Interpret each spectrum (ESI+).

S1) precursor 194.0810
56.9621 : 42
58.0655 : 54 "C3H8N+"
77.8993 : 37
85.1171 : 43
91.0542 : 65 "C7H7+"
105.0335 : 558 "C7H5O+ (loss of C3H7NO2)"
119.0491 : 1000 "C8H7O+ (loss of C2H5NO2)"
120.0893 : 46
134.0599 : 47 "C8H8NO+ (loss of C2H4O2)"
134.1046 : 175
135.0435 : 74 "C8H7O2+ (loss of C2H5NO)"
135.1164 : 38
148.1202 : 161
149.0593 : 49 "C9H9O2+ (loss of CH3NO)"
176.0707 : 130 "C10H10NO2+ (loss of H2O)"
176.1156 : 90
194.0817 : 187 "C10H12NO3+ precursor"
ID: Likely formula C10H11NO3 ([M+H]+, ion C10H12NO3+). Confidence 0.99. Retention 10.6 min.
Structure candidates for C10H11NO3 [M+H]+, most likely first: 4-Methylhippuric acid, Cc1ccc(C(=O)NCC(=O)O)cc1 (17%); 2-Methylhippuric Acid, Cc1ccccc1C(=O)NCC(=O)O (8%); 3-Methylhippuric acid, Cc1cccc(C(=O)NCC(=O)O)c1 (5%); none of these (70%)

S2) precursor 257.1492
83.0602 : 62 "C4H7N2+"
83.0855 : 88 "C6H11+"
84.0443 : 104 "C4H6NO+"
101.0709 : 71 "C4H9N2O+"
111.0804 : 367 "C7H11O+"
128.1071 : 102 "C7H14NO+"
129.0658 : 361 "C5H9N2O2+"
130.0499 : 1000 "C5H8NO3+"
147.0763 : 252 "C5H11N2O3+"
240.1227 : 42 "C12H18NO4+ (loss of NH3)"
257.1517 : 34 "C12H21N2O4+ precursor"
ID: Likely formula C12H20N2O4 ([M+H]+, ion C12H21N2O4+). Confidence 0.74. Retention 10.4 min.
Structure candidates for C12H20N2O4 [M+H]+, most likely first: N(2)-[(2E)-3-methylhex-2-enoyl]-glutamine, CCCC(C)=CC(=O)NC(CCC(N)=O)C(=O)O (17%); 5-amino-2-(hept-2-enoylamino)-5-oxopentanoic acid, CCCCC=CC(=O)NC(CCC(N)=O)C(=O)O (in silico) (6%); none of these (77%)

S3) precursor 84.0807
56.0497 : 1000 "C3H6N+ (loss of C2H4)"
69.0490 : 209
72.0278 : 243
84.0808 : 806 "C5H10N+ precursor"
ID: Likely formula C5H9N ([M+H]+, ion C5H10N+). Confidence 0.97. Retention 10.7 min.
Structure candidates for C5H9N [M+H]+, most likely first: Pentanenitrile, CCCCC#N (33%); 2-Methylbutyronitrile, CCC(C)C#N (7%); 1-methyl-1-azaspiro[2.2]pentane, CN1CC12CC2 (4%); none of these (56%)

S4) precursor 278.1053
55.0181 : 124 "C3H3O+"
69.0702 : 78 "C5H9+"
76.0215 : 247 "C2H6NS+"
81.0337 : 57 "C5H5O+"
84.0442 : 96 "C4H6NO+"
97.0647 : 488 "C6H9O+"
118.0320 : 725 "C4H8NOS+"
130.0500 : 135 "C5H8NO3+"
146.0270 : 1000 "C5H8NO2S+"
172.0789 : 400 "C8H14NOS+"
190.0903 : 71 "C8H16NO2S+ (loss of C3H4O3)"
196.0786 : 149 "C10H14NOS+ (loss of CH6O4)"
214.0894 : 190 "C10H16NO2S+ (loss of CH2O2 + H2O)"
218.0847 : 123 "C9H16NO3S+ (loss of C2H4O2)"
219.0679 : 207 "C9H15O4S+ (loss of C2H5NO)"
232.0996 : 324 "C10H18NO3S+ (loss of CH2O2)"
236.0939 : 73
260.0941 : 108 "C11H18NO4S+ (loss of H2O)"
260.1342 : 75
273.0544 : 53
278.1023 : 286 "C11H20NO5S+ precursor"
ID: Likely formula C11H19NO5S ([M+H]+, ion C11H20NO5S+). Confidence 0.98. Retention 10.5 min.
Structure candidates for C11H19NO5S [M+H]+, most likely first: 6-(2-acetamido-2-carboxyethyl)sulfanylhexanoic acid, CC(=O)NC(CSCCCCCC(=O)O)C(=O)O (12%); CCCC(CC(=O)O)SCC(NC(C)=O)C(=O)O (in silico) (12%); none of these (76%)

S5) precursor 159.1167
55.0546 : 52 "C4H7+"
91.0542 : 76 "C7H7+ (loss of C5H8)"
117.0698 : 930 "C9H9+ (loss of C3H6)"
131.0855 : 118 "C10H11+ (loss of C2H4)"
159.1168 : 1000 "C12H15+ precursor"
ID: Composition C12H15+; not identified further. May be an in-source fragment. Confidence 0.99. Retention 10.7 min.

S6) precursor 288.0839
98.0212 : 122 "C2H5NNaO2+"
107.0853 : 27 "C8H11+"
191.0707 : 102 "C11H11O3+ (loss of C2H4NNaO2)"
216.1292 : 46
228.1039 : 46
237.2303 : 25
270.0760 : 44
288.0838 : 1000 "C13H15NNaO5+ precursor"
ID: Likely formula C13H15NO5 ([M+Na]+, ion C13H15NNaO5+). Class: Carboxylic acids and derivatives. Confidence 0.99. Retention 10.4 min.
Structure candidates for C13H15NO5 [M+Na]+, most likely first: COc1ccc(C=CC(=O)NCC(=O)O)cc1OC (in silico) (12%); COc1ccc(OC)c(C=CC(=O)NCC(=O)O)c1 (7%); none of these (81%)

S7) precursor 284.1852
60.0810 : 56 "C3H10N+"
85.0283 : 485 "C4H5O2+"
123.0804 : 241 "C8H11O+"
141.0909 : 178 "C8H13O2+"
144.1017 : 25
225.1119 : 766 "C12H17O4+ (loss of C3H9N)"
238.1283 : 30
284.1853 : 1000 "C15H26NO4+ precursor"
ID: [M+H]+ of CAR 8:2, C15H25NO4 (rule-based lipid annotation). Retention 10.6 min.

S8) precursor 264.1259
55.0546 : 73 "C4H7+"
58.0654 : 183 "C3H8N+"
69.0337 : 37
81.0700 : 33
83.0854 : 178 "C6H11+"
97.1012 : 435 "C7H13+"
105.0004 : 35
107.0855 : 44 "C8H11+"
115.0575 : 184 "C6H11S+"
122.0273 : 92 "C3H8NO2S+"
125.0961 : 1000 "C8H13O+"
130.0499 : 77 "C5H8NO3+"
143.1067 : 359 "C8H15O2+"
157.0679 : 46 "C8H13OS+"
159.0839 : 67 "C8H15OS+"
164.0379 : 53 "C5H10NO3S+"
205.0890 : 31
218.1203 : 62 "C10H20NO2S+ (loss of CH2O2)"
246.1150 : 59 "C11H20NO3S+ (loss of H2O)"
247.0744 : 36
247.0997 : 568 "C11H19O4S+ (loss of NH3)"
264.1250 : 194 "C11H22NO4S+ precursor"
ID: Likely formula C11H21NO4S ([M+H]+, ion C11H22NO4S+). Confidence 0.97. Retention 10.4 min.
Structure candidates for C11H21NO4S [M+H]+, most likely first: CCCCCC(CC(=O)O)SCC(N)C(=O)O (in silico) (15%); 8-(2-amino-2-carboxyethyl)sulfanyloctanoic acid, NC(CSCCCCCCCC(=O)O)C(=O)O (4%); none of these (81%)

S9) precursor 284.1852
60.0810 : 115 "C3H10N+"
81.0699 : 41 "C6H9+"
85.0284 : 785 "C4H5O2+"
95.0854 : 102 "C7H11+"
123.0804 : 40 "C8H11O+"
141.0909 : 55 "C8H13O2+"
144.1018 : 28
225.1119 : 305 "C12H17O4+ (loss of C3H9N)"
284.1854 : 1000 "C15H26NO4+ precursor"
ID: Lipid: CAR 8:2 (C15H25NO4, [M+H]+). Double-bond position and branching are not determined. Retention 10.4 min.

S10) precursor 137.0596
57.0701 : 11
67.0544 : 37 "C5H7+ (loss of C3H2O2)"
69.0336 : 52 "C4H5O+ (loss of C4H4O)"
79.0542 : 80 "C6H7+ (loss of C2H2O2)"
81.0698 : 345 "C6H9+ (loss of C2O2)"
91.0541 : 40 "C7H7+ (loss of CH2O2)"
93.0698 : 20 "C7H9+ (loss of CO2)"
94.0412 : 14
95.0489 : 11
95.0854 : 153
109.0647 : 315 "C7H9O+ (loss of CO)"
109.1011 : 33
119.0487 : 16 "C8H7O+ (loss of H2O)"
122.0359 : 10
122.0727 : 13
137.0596 : 1000 "C8H9O2+ precursor"
ID: Composition C8H9O2+; not identified further. Confidence 1.00. Retention 10.5 min.

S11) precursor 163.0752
79.0542 : 48 "C6H7+ (loss of C4H4O2)"
91.0542 : 229 "C7H7+ (loss of C3H4O2)"
93.0699 : 34
107.0491 : 1000 "C7H7O+ (loss of C3H4O)"
117.0698 : 309 "C9H9+ (loss of CH2O2)"
118.0775 : 38
119.0855 : 279 "C9H11+ (loss of CO2)"
135.0804 : 181 "C9H11O+ (loss of CO)"
145.0647 : 51 "C10H9O+ (loss of H2O)"
163.0752 : 725 "C10H11O2+ precursor"
ID: Composition C10H11O2+; not identified further. May be an in-source fragment. Confidence 1.00. Retention 10.6 min.

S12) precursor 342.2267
57.0337 : 65 "C3H5O+"
60.0810 : 91 "C3H10N+"
81.0699 : 38 "C6H9+"
85.0284 : 108 "C4H5O2+"
86.0964 : 21 "C5H12N+"
95.0855 : 38 "C7H11+"
107.0855 : 24 "C8H11+"
109.0648 : 20 "C7H9O+"
115.0500 : 30
121.1012 : 60 "C9H13+"
125.0958 : 25 "C8H13O+"
135.1169 : 65 "C10H15+"
137.1324 : 36 "C10H17+"
139.1118 : 26 "C9H15O+"
144.1017 : 28 "C7H14NO2+"
145.1011 : 48 "C11H13+"
148.1120 : 17 "C10H14N+"
153.1273 : 46 "C10H17O+"
155.1176 : 45
163.1116 : 199 "C11H15O+"
181.1222 : 156 "C11H17O2+"
183.1128 : 226
184.0735 : 29 "C9H12O4+•"
211.1081 : 35
262.2513 : 27
283.1523 : 28
296.1965 : 46
342.2273 : 1000 "C18H32NO5+ precursor"
ID: Fragments are those of a acylcarnitine. Mass fits CAR 11:2;O, C18H31NO5, as [M+H]+. Retention 10.5 min.

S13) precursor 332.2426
60.0810 : 107 "C3H10N+"
85.0284 : 585 "C4H5O2+"
130.0497 : 20
135.1168 : 45 "C10H15+"
144.1015 : 21
153.1274 : 89 "C10H17O+"
255.1588 : 284 "C14H23O4+ (loss of C3H11NO)"
332.2426 : 1000 "C17H34NO5+ precursor"
ID: Lipid: CAR 10:0;O (C17H33NO5, [M+H]+). Retention 10.4 min.

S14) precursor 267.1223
55.0181 : 63 "C3H3O+"
73.0284 : 21 "C3H5O2+"
101.0233 : 188 "C4H5O3+"
107.0855 : 43 "C8H11+"
125.0235 : 16
145.1011 : 20 "C11H13+"
147.0810 : 16
149.0961 : 488 "C10H13O+"
151.0388 : 15
161.0961 : 18
163.1116 : 53 "C11H15O+"
165.0546 : 44 "C9H9O3+"
167.1067 : 28 "C10H15O2+"
175.1115 : 17
185.0963 : 21 "C13H13O+ (loss of CH6O4)"
187.1120 : 26 "C13H15O+ (loss of CH4O4)"
189.0910 : 107 "C12H13O2+ (loss of C2H6O3)"
193.0496 : 41 "C10H9O4+ (loss of C4H10O)"
203.1066 : 469 "C13H15O2+ (loss of CH2O2 + H2O)"
205.1222 : 55 "C13H17O2+ (loss of CH2O3)"
207.1016 : 122 "C12H15O3+ (loss of C2H4O2)"
211.0602 : 102 "C10H11O5+ (loss of C4H8)"
221.1171 : 301 "C13H17O3+ (loss of CH2O2)"
223.1325 : 39 "C13H19O3+ (loss of CO2)"
231.1014 : 427 "C14H15O3+ (loss of 2 H2O)"
249.1119 : 275 "C14H17O4+ (loss of H2O)"
267.1223 : 1000 "C14H19O5+ precursor"
ID: Tentative composition C14H19O5+. Confidence 0.79. Retention 10.4 min.

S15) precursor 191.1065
91.0540 : 34 "C7H7+"
93.0698 : 25 "C7H9+ (loss of C5H6O2)"
95.0492 : 26 "C6H7O+ (loss of C6H8O)"
97.0647 : 23 "C6H9O+ (loss of C6H6O)"
105.0699 : 27 "C8H9+ (loss of C4H6O2)"
107.0492 : 59 "C7H7O+ (loss of C5H8O)"
107.0855 : 23 "C8H11+ (loss of C4H4O2)"
109.0648 : 25 "C7H9O+ (loss of C5H6O)"
117.0700 : 66 "C9H9+ (loss of C3H6O2)"
119.0853 : 34 "C9H11+ (loss of C3H4O2)"
121.1011 : 18 "C9H13+ (loss of C3H2O2)"
131.0490 : 25 "C9H7O+ (loss of C3H8O)"
131.0855 : 365 "C10H11+ (loss of C2H4O2)"
133.0648 : 189 "C9H9O+ (loss of C3H6O)"
135.0802 : 19 "C9H11O+ (loss of C3H4O)"
135.1165 : 23 "C10H15+ (loss of C2O2)"
145.0645 : 26 "C10H9O+ (loss of C2H6O)"
145.1011 : 330 "C11H13+ (loss of CH2O2)"
147.0803 : 31 "C10H11O+ (loss of C2H4O)"
149.0599 : 27 "C9H9O2+ (loss of C3H6)"
149.0960 : 49 "C10H13O+ (loss of C2H2O)"
155.0853 : 64 "C12H11+ (loss of 2 H2O)"
163.0752 : 141 "C10H11O2+ (loss of C2H4)"
163.1116 : 124 "C11H15O+ (loss of CO)"
167.9767 : 20
173.0960 : 265 "C12H13O+ (loss of H2O)"
173.1324 : 42
191.1065 : 1000 "C12H15O2+ precursor"
ID: Composition C12H15O2+; not identified further. Confidence 1.00. Retention 10.6 min.
Structure candidates, most likely first: CCC=Cc1oc(O)c2c1CCC=C2 as [M+H]+ (9%); O=C1CC2CCC(=O)C2CC=CCCO1 as [M+H-H2O]+ (5%); O=C(O)CCCCCCC1=CC=CC1=O as [M+H-H2O]+ (in silico) (4%); none of these (82%)

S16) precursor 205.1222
107.0491 : 141 "C7H7O+ (loss of C6H10O)"
117.0699 : 81 "C9H9+ (loss of C4H8O2)"
119.0855 : 45 "C9H11+ (loss of C4H6O2)"
159.1168 : 613 "C12H15+ (loss of CH2O2)"
163.0753 : 1000 "C10H11O2+ (loss of C3H6)"
177.0911 : 114 "C11H13O2+ (loss of C2H4)"
205.1222 : 212 "C13H17O2+ precursor"
ID: Composition C13H17O2+; not identified further. Confidence 1.00. Retention 10.7 min.

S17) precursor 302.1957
60.0810 : 101 "C3H10N+"
71.0855 : 39 "C5H11+"
85.0284 : 282 "C4H5O2+"
99.0804 : 114 "C6H11O+"
141.0910 : 22 "C8H13O2+"
144.1019 : 33 "C7H14NO2+"
145.0495 : 29 "C6H9O4+"
159.1015 : 54 "C8H15O3+"
243.1225 : 49 "C12H19O5+ (loss of C3H9N)"
302.1958 : 1000 "C15H28NO5+ precursor"
ID: Lipid: CAR 8:1;O (C15H27NO5, [M+H]+). Only the carbons, unsaturation and extra oxygens of the chain are known. Retention 10.5 min.

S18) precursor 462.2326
69.0337 : 24
85.0284 : 664 "C4H5O2+"
97.0285 : 21
97.1013 : 34 "C7H13+"
113.0237 : 24
159.0300 : 23
227.1276 : 206 "C12H19O4+"
251.1267 : 23
261.0602 : 57 "C10H13O8+"
286.1081 : 66
286.1998 : 72
444.2214 : 43 "C21H34NO9+ (loss of H2O)"
462.2334 : 1000 "C21H36NO10+ precursor"
ID: Composition C21H36NO10+; not identified further. Class: Fatty Acyls. Confidence 0.99. Retention 10.4 min.

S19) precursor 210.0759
119.0856 : 32
135.0440 : 1000 "C8H7O2+ (loss of C2H5NO2)"
182.1288 : 145
ID: Composition C10H12NO4+; not identified further. Confidence 0.93. Retention 10.7 min.

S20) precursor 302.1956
55.0546 : 10 "C4H7+"
60.0810 : 119 "C3H10N+"
61.9763 : 7
71.0856 : 33 "C5H11+"
83.0854 : 13 "C6H11+"
85.0283 : 236 "C4H5O2+"
92.0789 : 11
97.1012 : 9
98.0599 : 73 "C5H8NO+"
99.0804 : 93 "C6H11O+"
110.8956 : 9
141.0911 : 21 "C8H13O2+"
144.1019 : 24 "C7H14NO2+"
145.0486 : 12 "C6H9O4+"
146.0601 : 44 "C9H8NO+"
159.1021 : 53 "C8H15O3+"
159.1137 : 11
173.0710 : 63
174.0546 : 83
205.2083 : 9
243.1223 : 73 "C12H19O5+ (loss of C3H9N)"
256.0954 : 21
284.2222 : 16
285.0866 : 110
302.1958 : 1000 "C15H28NO5+ precursor"
ID: [M+H]+ of CAR 8:1;O, C15H27NO5 (rule-based lipid annotation). Retention 10.6 min.

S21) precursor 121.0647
53.0389 : 60 "C4H5+ (loss of C4H4O)"
55.0181 : 16
65.0387 : 116 "C5H5+ (loss of C3H4O)"
67.0543 : 16
79.0542 : 139 "C6H7+ (loss of C2H2O)"
91.0542 : 191 "C7H7+ (loss of CH2O)"
93.0337 : 50 "C6H5O+ (loss of C2H4)"
93.0698 : 516 "C7H9+ (loss of CO)"
95.0491 : 86 "C6H7O+ (loss of C2H2)"
103.0542 : 203 "C8H7+ (loss of H2O)"
105.0446 : 23
105.0698 : 84
111.0441 : 25
121.0647 : 1000 "C8H9O+ precursor"
ID: Composition C8H9O+; not identified further. Class: Benzene and substituted derivatives. Confidence 1.00. Retention 10.4 min.

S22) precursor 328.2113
60.0810 : 88 "C3H10N+"
69.0700 : 24 "C5H9+"
79.0542 : 9
81.0700 : 8
85.0284 : 271 "C4H5O2+"
86.0962 : 9
105.0698 : 10
107.0854 : 144 "C8H11+"
121.1013 : 37 "C9H13+"
123.0807 : 9
125.0962 : 44 "C8H13O+"
131.0853 : 10
139.1116 : 16 "C9H15O+"
144.1022 : 20 "C7H14NO2+"
149.0961 : 113 "C10H13O+"
157.0494 : 37 "C7H9O4+"
167.1066 : 101 "C10H15O2+"
185.1169 : 18 "C10H17O3+"
187.0598 : 18 "C8H11O5+"
197.0928 : 8
211.0964 : 38 "C11H15O4+"
251.1279 : 23 "C14H19O4+ (loss of C3H11NO)"
269.1379 : 45 "C14H21O5+ (loss of C3H9N)"
328.2114 : 1000 "C17H30NO5+ precursor"
ID: acylcarnitine; CAR 10:2;O; C17H29NO5; [M+H]+. Retention 10.5 min.

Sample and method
Species: Homo sapiens
Treatment: smokers
Material: urine
Method: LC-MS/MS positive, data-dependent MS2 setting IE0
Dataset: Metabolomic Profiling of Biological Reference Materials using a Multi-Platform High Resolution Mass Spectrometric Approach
Tags: Metabolomics, Biofluid
